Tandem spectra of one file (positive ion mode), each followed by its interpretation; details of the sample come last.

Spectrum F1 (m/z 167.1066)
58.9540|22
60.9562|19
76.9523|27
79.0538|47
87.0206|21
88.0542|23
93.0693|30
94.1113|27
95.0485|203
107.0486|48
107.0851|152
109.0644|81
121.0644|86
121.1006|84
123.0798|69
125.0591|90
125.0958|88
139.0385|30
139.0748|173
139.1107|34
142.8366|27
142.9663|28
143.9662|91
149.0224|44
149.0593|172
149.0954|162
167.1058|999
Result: The ion is C10H15O2+. tR 15.0 min.
Peaks:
- m/z 167.1058 C10H15O2+ (precursor)
- m/z 149.0954 C10H13O+ (loss of H2O)
- m/z 139.1107 C9H15O+ (loss of CO)
- m/z 139.0748 C8H11O2+ (loss of C2H4)
- m/z 125.0958 C8H13O+ (loss of C2H2O)
- m/z 125.0591 C7H9O2+ (loss of C3H6)
- m/z 123.0798 C8H11O+ (loss of C2H4O)
- m/z 121.1006 C9H13+ (loss of CH2O2)
- m/z 121.0644 C8H9O+ (loss of C2H6O)
- m/z 109.0644 C7H9O+ (loss of C3H6O)
- m/z 107.0851 C8H11+ (loss of C2H4O2)
- m/z 107.0486 C7H7O+ (loss of C3H8O)
- m/z 95.0485 C6H7O+ (loss of C4H8O)
- m/z 93.0693 C7H9+ (loss of C3H6O2)
- m/z 79.0538 C6H7+ (loss of C4H8O2)

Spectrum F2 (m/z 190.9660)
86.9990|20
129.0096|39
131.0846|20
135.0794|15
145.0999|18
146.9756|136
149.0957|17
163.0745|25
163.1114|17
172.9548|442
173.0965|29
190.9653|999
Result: Ion C7H5Cl2O2+, likely [M+H]+ of C7H4Cl2O2; structure open. Class: Benzene and substituted derivatives. tR 15.1 min.
Candidates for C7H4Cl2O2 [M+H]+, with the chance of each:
- 33% 2,4-Dichlorobenzoic acid, O=C(O)c1ccc(Cl)cc1Cl
- 10% 2,6-dichlorobenzoic acid, O=C(O)c1c(Cl)cccc1Cl
- 9% 2,5-dichlorobenzoic acid, O=C(O)c1cc(Cl)ccc1Cl
- 5% 3,4-dichlorobenzoic acid, O=C(O)c1ccc(Cl)c(Cl)c1
- 5% 2,3-dichlorobenzoic acid, O=C(O)c1cccc(Cl)c1Cl
- 38% none of these
Peaks:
- m/z 190.9653 C7H5Cl2O2+ (precursor)
- m/z 172.9548 C7H3Cl2O+ (loss of H2O)
- m/z 146.9756 C6H5Cl2+ (loss of CO2)
- m/z 86.9990 C4H4Cl+ (loss of C3HClO2)

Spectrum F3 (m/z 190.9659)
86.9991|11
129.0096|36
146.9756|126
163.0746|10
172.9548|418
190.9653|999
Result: Ion C7H5Cl2O2+, likely [M+H]+ of C7H4Cl2O2; structure open. Class: Benzene and substituted derivatives. tR 15.3 min.
Candidates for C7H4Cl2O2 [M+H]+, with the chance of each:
- 33% 2,4-Dichlorobenzoic acid, O=C(O)c1ccc(Cl)cc1Cl
- 10% 2,6-dichlorobenzoic acid, O=C(O)c1c(Cl)cccc1Cl
- 9% 2,5-dichlorobenzoic acid, O=C(O)c1cc(Cl)ccc1Cl
- 5% 3,4-dichlorobenzoic acid, O=C(O)c1ccc(Cl)c(Cl)c1
- 5% 2,3-dichlorobenzoic acid, O=C(O)c1cccc(Cl)c1Cl
- 38% none of these
Peaks:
- m/z 190.9653 C7H5Cl2O2+ (precursor)
- m/z 172.9548 C7H3Cl2O+ (loss of H2O)
- m/z 146.9756 C6H5Cl2+ (loss of CO2)

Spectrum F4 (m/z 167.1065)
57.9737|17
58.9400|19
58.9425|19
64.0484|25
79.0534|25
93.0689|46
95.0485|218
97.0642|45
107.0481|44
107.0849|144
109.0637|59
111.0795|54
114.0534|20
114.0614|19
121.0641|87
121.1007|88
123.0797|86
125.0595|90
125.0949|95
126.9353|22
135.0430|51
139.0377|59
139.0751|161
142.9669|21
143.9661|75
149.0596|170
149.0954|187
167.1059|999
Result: The ion is C10H15O2+. tR 15.0 min.
Peaks:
- m/z 167.1059 C10H15O2+ (precursor)
- m/z 149.0954 C10H13O+ (loss of H2O)
- m/z 139.0751 C8H11O2+ (loss of C2H4)
- m/z 125.0949 C8H13O+ (loss of C2H2O)
- m/z 125.0595 C7H9O2+ (loss of C3H6)
- m/z 123.0797 C8H11O+ (loss of C2H4O)
- m/z 121.1007 C9H13+ (loss of CH2O2)
- m/z 121.0641 C8H9O+ (loss of C2H6O)
- m/z 111.0795 C7H11O+ (loss of C3H4O)
- m/z 109.0637 C7H9O+ (loss of C3H6O)
- m/z 107.0849 C8H11+ (loss of C2H4O2)
- m/z 107.0481 C7H7O+ (loss of C3H8O)
- m/z 97.0642 C6H9O+ (loss of C4H6O)
- m/z 95.0485 C6H7O+ (loss of C4H8O)
- m/z 93.0689 C7H9+ (loss of C3H6O2)
- m/z 79.0534 C6H7+ (loss of C4H8O2)

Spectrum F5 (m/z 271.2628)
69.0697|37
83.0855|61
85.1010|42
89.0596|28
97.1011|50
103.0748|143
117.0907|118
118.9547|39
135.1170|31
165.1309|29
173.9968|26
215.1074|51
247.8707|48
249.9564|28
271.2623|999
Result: Ion C17H35O2+, likely [M+H]+ of C17H34O2; structure open. tR 15.3 min.
Candidates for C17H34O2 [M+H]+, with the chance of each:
- 17% Ethyl pentadecanoate, CCCCCCCCCCCCCCC(=O)OCC
- 10% Methyl hexadecanoate, CCCCCCCCCCCCCCCC(=O)OC
- 73% none of these
Peaks:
- m/z 271.2623 C17H35O2+ (precursor)
- m/z 135.1170 C10H15+ (loss of C7H20O2)
- m/z 117.0907 C6H13O2+ (loss of C11H22)
- m/z 103.0748 C5H11O2+ (loss of C12H24)
- m/z 97.1011 C7H13+ (loss of C10H22O2)
- m/z 85.1010 C6H13+ (loss of C11H22O2)
- m/z 83.0855 C6H11+ (loss of C11H24O2)
- m/z 69.0697 C5H9+

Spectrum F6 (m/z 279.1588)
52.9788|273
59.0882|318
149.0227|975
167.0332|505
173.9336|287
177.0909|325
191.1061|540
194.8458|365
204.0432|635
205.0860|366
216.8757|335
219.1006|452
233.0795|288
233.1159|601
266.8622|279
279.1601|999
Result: The ion is C16H23O4+. Class: Benzene and substituted derivatives. tR 15.3 min.
Candidates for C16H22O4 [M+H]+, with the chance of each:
- 11% Dibutyl terephthalate, CCCCOC(=O)c1ccc(C(=O)OCCCC)cc1
- 5% Octyl hydrogen phthalate, CCCCCCCCOC(=O)c1ccccc1C(=O)O
- 5% Dibutyl phthalate, CCCCOC(=O)c1ccccc1C(=O)OCCCC
- 79% none of these
Peaks:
- m/z 279.1601 C16H23O4+ (precursor)
- m/z 233.1159 C14H17O3+ (loss of C2H6O)
- m/z 219.1006 C13H15O3+ (loss of C3H8O)
- m/z 191.1061 C12H15O2+ (loss of C4H8O2)
- m/z 177.0909 C11H13O2+ (loss of C5H10O2)
- m/z 167.0332 C8H7O4+ (loss of C8H16)
- m/z 149.0227 C8H5O3+ (loss of C8H18O)

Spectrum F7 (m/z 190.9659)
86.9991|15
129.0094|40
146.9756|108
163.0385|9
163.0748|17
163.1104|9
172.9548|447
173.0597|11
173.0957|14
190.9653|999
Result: Ion C7H5Cl2O2+, likely [M+H]+ of C7H4Cl2O2; structure open. Class: Benzene and substituted derivatives. tR 15.1 min.
Candidates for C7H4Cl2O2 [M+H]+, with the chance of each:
- 33% 2,4-Dichlorobenzoic acid, O=C(O)c1ccc(Cl)cc1Cl
- 10% 2,6-dichlorobenzoic acid, O=C(O)c1c(Cl)cccc1Cl
- 9% 2,5-dichlorobenzoic acid, O=C(O)c1cc(Cl)ccc1Cl
- 5% 3,4-dichlorobenzoic acid, O=C(O)c1ccc(Cl)c(Cl)c1
- 5% 2,3-dichlorobenzoic acid, O=C(O)c1cccc(Cl)c1Cl
- 38% none of these
Peaks:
- m/z 190.9653 C7H5Cl2O2+ (precursor)
- m/z 172.9548 C7H3Cl2O+ (loss of H2O)
- m/z 146.9756 C6H5Cl2+ (loss of CO2)

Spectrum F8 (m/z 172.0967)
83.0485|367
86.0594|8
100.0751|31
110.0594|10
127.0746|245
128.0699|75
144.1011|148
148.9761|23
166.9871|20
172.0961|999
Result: Tentative composition C8H14NO3+. tR 15.0 min.
Peaks:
- m/z 172.0961 C8H14NO3+ (precursor)
- m/z 144.1011 C7H14NO2+ (loss of CO)
- m/z 128.0699 C6H10NO2+ (loss of C2H4O)
- m/z 127.0746 C7H11O2+ (loss of CH3NO)
- m/z 100.0751 C5H10NO+ (loss of C3H4O2)
- m/z 83.0485 C5H7O+ (loss of C3H7NO2)

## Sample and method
Acquired on: LTQ Orbitrap Elite
Study design: Marine dissolved organic matter was collected from a pier over a diel cycle in 2022 and profiled by non-targeted LC-MS/MS in positive mode.
Run type: standard
Method: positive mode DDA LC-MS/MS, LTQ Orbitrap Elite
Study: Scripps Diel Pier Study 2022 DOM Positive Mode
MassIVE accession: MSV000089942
